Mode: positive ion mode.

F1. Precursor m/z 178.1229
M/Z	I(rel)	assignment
178.1228	999	C11H16NO+ (precursor)
119.0493	557	C8H7O+ loss of C3H9N
91.0543	247	C7H7+ loss of C4H9NO
58.0656	113	C3H8N+
131.1498	47
92.8948	43
135.8798	41
Call: Ion formula C11H16NO+; adduct and structure open. Observed at 106 s.
Structure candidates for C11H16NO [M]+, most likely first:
(3-formylphenyl)methyl-trimethylazanium, C[N+](C)(C)Cc1cccc(C=O)c1 0.18
(2-formylphenyl)methyl-trimethylazanium, C[N+](C)(C)Cc1ccccc1C=O 0.18
trimethyl(phenacyl)azanium, C[N+](C)(C)CC(=O)c1ccccc1 0.16
(4-formylphenyl)methyl-trimethylazanium, C[N+](C)(C)Cc1ccc(C=O)cc1 0.04
other 0.44

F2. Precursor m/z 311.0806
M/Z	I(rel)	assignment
311.0804	999	C12H15N4O4S+ (precursor)
156.0768	847	C6H10N3O2+
156.0113	633	C6H6NO2S+
108.0444	326	C6H6NO+
245.1033	166	C12H13N4O2+ loss of H2O2S
218.0229	89	C6H8N3O4S+ loss of C6H7N
68.0498	61
236.0328	60
92.0494	47	C6H6N+
155.0686	45
154.0606	41	C6H8N3O2+
173.0587	35
127.0497	32	C5H7N2O2+
230.0802	18
110.0598	16	C6H8NO+
157.0144	13
96.0443	9
79.0183	9
157.0808	9
Call: C12H14N4O4S, seen as [M+H]+. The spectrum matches Sulfadimethoxine, COc1cc(NS(=O)(=O)c2ccc(N)cc2)nc(OC)n1 (MSI level 2). The spectrum does not separate it from Sulfadoxine (COc1ncnc(NS(=O)(=O)c2ccc(N)cc2)c1OC). Compound class: Benzenoids > Benzene and substituted derivatives. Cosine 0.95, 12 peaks. Observed at 129 s.

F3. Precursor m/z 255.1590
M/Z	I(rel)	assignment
195.1380	999	C12H19O2+ loss of C2H4O2
109.1013	205	C8H13+
149.1324	107	C11H17+
151.1481	105	C11H19+
139.0752	104	C8H11O2+
167.1436	101	C11H19O+ loss of C3H4O3
57.0704	101	C4H9+
255.1584	78	C14H23O4+ (precursor)
137.0961	70	C9H13O+
135.0805	64	C9H11O+
125.0961	62	C8H13O+
191.1431	56	C13H19O+ loss of CH2O2 + H2O
100.0756	51
95.0859	30
153.0911	24
83.0854	23
111.0803	22
196.1417	21
107.0855	21
86.0602	20
151.1119	17
193.1596	17
Call: Ion C14H23O4+, likely [M+H]+ of C14H22O4; structure open. Observed at 138 s.

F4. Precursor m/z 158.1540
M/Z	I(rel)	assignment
158.1540	999	C9H20NO+ (precursor)
102.0913	445	C5H12NO+ loss of C4H8
57.0703	120	C4H9+
117.9595	43
76.9331	14
135.9702	13
116.1068	11
103.0946	11
94.9435	6
Call: Ion C9H20NO+, likely [M+H]+ of C9H19NO; structure open. Observed at 139 s.

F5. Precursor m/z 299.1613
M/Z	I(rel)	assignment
57.0703	999	C4H9+
199.0730	734	C6H16O5P+
101.0962	596	C6H13O+
55.0547	431	C4H7+
83.0857	387	C6H11+
98.9840	243	H4O4P+
299.1604	155	C12H28O6P+ (precursor)
143.0104	154	C2H8O5P+
282.2790	48
59.0495	42	C3H7O+
124.9995	39
178.9619	32
129.9740	27
56.0651	23
Call: [M+H]+, C12H27O6P, CCCCOCCOP(=O)(O)OCCOCCCC, Bis(2-butoxyethyl) hydrogen phosphate [level 2]. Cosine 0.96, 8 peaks. Observed at 154 s.

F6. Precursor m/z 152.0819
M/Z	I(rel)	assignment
110.0714	999	C5H8N3+ loss of C2H2O
152.0816	942	C7H10N3O+ (precursor)
124.0869	460	C6H10N3+ loss of CO
83.0606	252	C4H7N2+ loss of C3H3NO
88.0045	170
111.0554	144	C5H7N2O+ loss of C2H3N
135.0552	140	C7H7N2O+ loss of NH3
97.0098	85
112.0631	67
125.0708	50	C6H9N2O+ loss of HCN
134.0601	47
109.0764	42	C6H9N2+ loss of HNCO
100.0143	42
82.0653	37
69.0450	35
78.0300	30
Call: Ion formula C7H10N3O+; adduct and structure open. Observed at 344 s.

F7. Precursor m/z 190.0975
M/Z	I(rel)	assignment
190.0968	999	C10H12N3O+ (precursor)
148.0871	198	C8H10N3+ loss of C2H2O
149.0821	86
107.0601	79	C6H7N2+ loss of C4H5NO
149.0703	76	C8H9N2O+ loss of C2H3N
173.0817	72
172.0864	69	C10H10N3+ loss of H2O
108.0444	24	C6H6NO+ loss of C4H6N2
108.0555	23	C5H6N3+ loss of C5H6O
121.0751	21	C7H9N2+ loss of C3H3NO
Call: Ion formula C10H12N3O+; adduct and structure open. Observed at 346 s.

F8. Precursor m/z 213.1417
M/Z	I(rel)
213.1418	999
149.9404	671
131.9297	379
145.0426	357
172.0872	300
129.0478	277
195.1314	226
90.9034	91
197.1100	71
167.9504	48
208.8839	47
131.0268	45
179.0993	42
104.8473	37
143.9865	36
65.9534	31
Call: Not annotated. Observed at 347 s.

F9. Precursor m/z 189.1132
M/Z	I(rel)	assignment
189.1138	999	C10H13N4+ (precursor)
172.0868	431	C10H10N3+ loss of NH3
148.0869	388	C8H10N3+ loss of C2H3N
107.0603	192	C6H7N2+ loss of C4H6N2
149.0710	43
149.0824	33	C7H9N4+ loss of C3H4
173.0824	29	C9H9N4+ loss of CH4
180.0017	26
138.9927	14
162.1034	14
66.0343	14
148.9771	13
147.0917	11
165.9866	10
147.0796	9
161.0815	8
131.0605	7
108.0556	7
64.9276	6
66.9645	6
85.9540	6
81.0747	5
Call: Ion formula C10H13N4+; adduct and structure open. Observed at 349 s.

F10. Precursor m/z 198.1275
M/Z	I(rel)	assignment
91.0542	999	C7H7+
148.9771	586
198.1277	165	C14H16N+ (precursor)
156.1748	137
83.0856	84	C6H11+
60.0448	63
181.1007	56	C14H13+ loss of NH3
92.0575	38
106.0650	36
69.0701	29
55.0547	16
130.9666	16
109.0758	11
97.1012	11
181.0526	10
Call: Ion formula C14H16N+; adduct and structure open. Class: Benzene and substituted derivatives. Observed at 349 s.

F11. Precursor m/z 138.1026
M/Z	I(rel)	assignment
138.1024	999	C7H12N3+ (precursor)
97.0760	67	C5H9N2+ loss of C2H3N
121.0760	38	C7H9N2+ loss of NH3
72.9374	29
57.0453	18	C2H5N2+ loss of C5H7N
56.0500	17	C3H6N+ loss of C4H6N2
90.9476	15
96.0808	15	C6H10N+ loss of CH2N2
80.0495	13	C5H6N+ loss of C2H6N2
113.9636	12
132.9592	11
98.0602	10
98.0965	10	C6H12N+ loss of CN2
83.0604	9	C4H7N2+ loss of C3H5N
98.0712	8	C4H8N3+ loss of C3H4
95.0602	8	C5H7N2+ loss of C2H5N
123.0789	6
70.0653	5	C4H8N+ loss of C3H4N2
96.9376	5
Call: Ion formula C7H12N3+; adduct and structure open. Observed at 350 s.

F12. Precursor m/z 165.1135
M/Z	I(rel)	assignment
165.1136	999	C8H13N4+ (precursor)
83.0605	786	C4H7N2+ loss of C4H6N2
148.0868	695	C8H10N3+ loss of NH3
124.0868	243	C6H10N3+ loss of C2H3N
125.0820	74	C5H9N4+ loss of C3H4
107.0604	56	C6H7N2+ loss of C2H6N2
66.0341	51	C4H4N+ loss of C4H9N3
123.0916	50	C7H11N2+ loss of CH2N2
123.9643	48
59.0608	35	C2H7N2+
125.0709	30
147.0915	26
142.9667	24
149.0906	20
149.0822	20
141.9753	13
64.9276	10
84.0636	10
115.9638	10
123.0791	9
149.0706	9
116.9719	8
Call: Ion formula C8H13N4+; adduct and structure open. Observed at 350 s.

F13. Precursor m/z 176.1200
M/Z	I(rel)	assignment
176.1182	999	C10H14N3+ (precursor)
135.0914	60	C8H11N2+ loss of C2H3N
148.0865	34	C8H10N3+ loss of C2H4
134.0711	32	C7H8N3+ loss of C3H6
161.0951	31	C9H11N3+•
135.0662	26
159.0915	26	C10H11N2+ loss of NH3
148.1118	25
136.0997	15	C8H12N2+•
136.0869	14	C7H10N3+ loss of C3H4
135.0553	11
159.0665	11
94.0651	11	C6H8N+ loss of C4H6N2
95.0606	10	C5H7N2+ loss of C5H7N
149.1068	10	C9H13N2+ loss of HCN
118.0647	9	C8H8N+ loss of C2H6N2
108.0806	8	C7H10N+ loss of C3H4N2
137.0944	7
158.0712	7
93.0452	7	C5H5N2+ loss of C5H9N
64.9275	6
Call: Ion formula C10H14N3+; adduct and structure open. Observed at 351 s.

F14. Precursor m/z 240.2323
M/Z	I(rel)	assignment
240.2320	999	C15H30NO+ (precursor)
198.2212	581	C13H28N+ loss of C2H2O
69.0703	362	C5H9+
83.0856	277	C6H11+
60.0448	265	C2H6NO+
97.1012	228	C7H13+
111.1170	227	C8H15+
55.0548	175	C4H7+
85.1011	64	C6H13+
57.0704	50	C4H9+
232.1649	49
170.1131	41
68.9221	40
55.9156	35
Call: Ion formula C15H30NO+; adduct and structure open. Observed at 353 s.

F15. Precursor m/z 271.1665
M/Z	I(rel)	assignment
271.1666	999	C14H19N6+ (precursor)
148.0868	353	C8H10N3+
124.0869	340	C6H10N3+
189.1134	212	C10H13N4+ loss of C4H6N2
230.1402	193	C12H16N5+ loss of C2H3N
240.2322	63
254.1411	54	C14H16N5+ loss of NH3
213.1139	40	C12H13N4+ loss of C2H6N2
135.0028	40
107.0601	33	C6H7N2+
73.0341	30
91.0823	29
96.0391	28
Call: Best ion formula, uncertain: C14H19N6+. Observed at 353 s.

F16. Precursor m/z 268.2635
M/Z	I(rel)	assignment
268.2632	999	C17H34NO+ (precursor)
226.2532	485	C15H32N+ loss of C2H2O
69.0702	301	C5H9+
83.0857	291	C6H11+
97.1012	248	C7H13+
60.0448	129	C2H6NO+
111.1170	99	C8H15+
57.0704	97	C4H9+
55.0547	61	C4H7+
106.0662	59
101.9702	53
64.9776	48
90.8739	45
74.9889	45
116.8928	44
Call: Ion formula C17H34NO+; adduct and structure open. Observed at 354 s.

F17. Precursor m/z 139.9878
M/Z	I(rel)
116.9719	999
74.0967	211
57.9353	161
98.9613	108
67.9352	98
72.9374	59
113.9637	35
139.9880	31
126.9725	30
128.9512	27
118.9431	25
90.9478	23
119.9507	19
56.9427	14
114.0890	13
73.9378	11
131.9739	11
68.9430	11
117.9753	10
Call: Unassigned. Observed at 373 s.

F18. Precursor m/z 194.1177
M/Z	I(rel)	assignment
194.1176	999	C11H16NO2+ (precursor)
135.0440	600	C8H7O2+ loss of C3H9N
58.0656	156	C3H8N+
70.0692	12
58.9770	11
55.9659	11
Call: Ion C11H16NO2+, likely [M+H]+ of C11H15NO2; structure open. Observed at 529 s.
Structure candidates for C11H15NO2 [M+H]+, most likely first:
1,3-Benzodioxolylbutanamine, CCC(N)Cc1ccc2c(c1)OCO2 0.16
3-[[ethyl(methyl)amino]methyl]benzoic acid, CCN(C)Cc1cccc(C(=O)O)c1 0.04
other 0.80

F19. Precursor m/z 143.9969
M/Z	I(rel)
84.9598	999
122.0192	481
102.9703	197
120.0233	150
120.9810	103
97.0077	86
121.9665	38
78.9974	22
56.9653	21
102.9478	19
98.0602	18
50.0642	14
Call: Unknown. Observed at 575 s.

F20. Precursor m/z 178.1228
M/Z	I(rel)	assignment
178.1228	999	C11H16NO+ (precursor)
119.0492	627	C8H7O+ loss of C3H9N
58.0656	297	C3H8N+
91.0543	109	C7H7+ loss of C4H9NO
155.9741	62
81.1136	49
160.0155	46
81.0698	40	C6H9+ loss of C5H7NO
Call: Ion formula C11H16NO+; adduct and structure open. Observed at 587 s.
Structure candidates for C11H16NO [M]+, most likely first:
(3-formylphenyl)methyl-trimethylazanium, C[N+](C)(C)Cc1cccc(C=O)c1 0.18
(2-formylphenyl)methyl-trimethylazanium, C[N+](C)(C)Cc1ccccc1C=O 0.18
trimethyl(phenacyl)azanium, C[N+](C)(C)CC(=O)c1ccccc1 0.16
(4-formylphenyl)methyl-trimethylazanium, C[N+](C)(C)Cc1ccc(C=O)cc1 0.04
other 0.44

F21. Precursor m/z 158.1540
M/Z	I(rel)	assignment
158.1540	999	C9H20NO+ (precursor)
102.0914	440	C5H12NO+ loss of C4H8
57.0704	123	C4H9+
117.9594	48
135.9701	19
76.9332	15
103.0947	14
116.1069	13
74.0603	5
Call: Ion C9H20NO+, likely [M+H]+ of C9H19NO; structure open. Observed at 619 s.

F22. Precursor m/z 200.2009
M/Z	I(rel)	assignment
200.2008	999	C12H26NO+ (precursor)
88.0760	174	C4H10NO+
117.9598	150
74.0967	64	C4H12N+
57.0703	62	C4H9+
102.0914	48	C5H12NO+ loss of C7H14
135.9693	30
131.9750	28
74.0606	27	C3H8NO+
64.9776	23
101.9419	22
Call: Ion C12H26NO+, likely [M+H]+ of C12H25NO; structure open. Class: Fatty Acyls. Observed at 630 s.
Structure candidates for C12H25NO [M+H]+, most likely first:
N,N-diethyloctanamide, CCCCCCCC(=O)N(CC)CC 0.09
Dodecanamide, CCCCCCCCCCCC(N)=O 0.07
other 0.84

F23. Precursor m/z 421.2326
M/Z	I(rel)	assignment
421.2323	999	C18H39NaO7P+ (precursor)
146.9817	696	C2H5NaO4P+
321.1430	377	C12H27NaO6P+
221.0551	132	C6H15NaO5P+
203.0441	66	C6H13NaO4P+
91.9129	33
188.1597	32
57.9654	29
60.0349	24
Call: Ion C18H39NaO7P+, likely [M+Na]+ of C18H39O7P; structure open. Class: Organic phosphoric acids and derivatives. Observed at 633 s.
Structure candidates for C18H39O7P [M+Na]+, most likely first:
Tri(butoxyethyl)phosphate, CCCCOCCOP(=O)(OCCOCCCC)OCCOCCCC 0.10
other 0.90

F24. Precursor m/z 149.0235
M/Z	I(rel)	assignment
149.0235	999	C8H5O3+ (precursor)
105.0336	241	C7H5O+ loss of CO2
121.0283	118	C7H5O2+ loss of CO
95.1077	46
Call: Ion formula C8H5O3+; adduct and structure open. Observed at 657 s.

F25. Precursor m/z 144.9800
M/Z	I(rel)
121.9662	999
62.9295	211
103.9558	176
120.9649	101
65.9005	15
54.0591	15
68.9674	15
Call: Unknown. Observed at 726 s.

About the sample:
Mass spectrometer: Q Exactive
Study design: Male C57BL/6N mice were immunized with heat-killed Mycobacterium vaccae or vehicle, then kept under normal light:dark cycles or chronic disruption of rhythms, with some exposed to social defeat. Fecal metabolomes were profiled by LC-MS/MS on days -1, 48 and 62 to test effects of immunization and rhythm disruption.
Run type: blank
Method: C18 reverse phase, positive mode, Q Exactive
Data set: ONR Primary - Stool
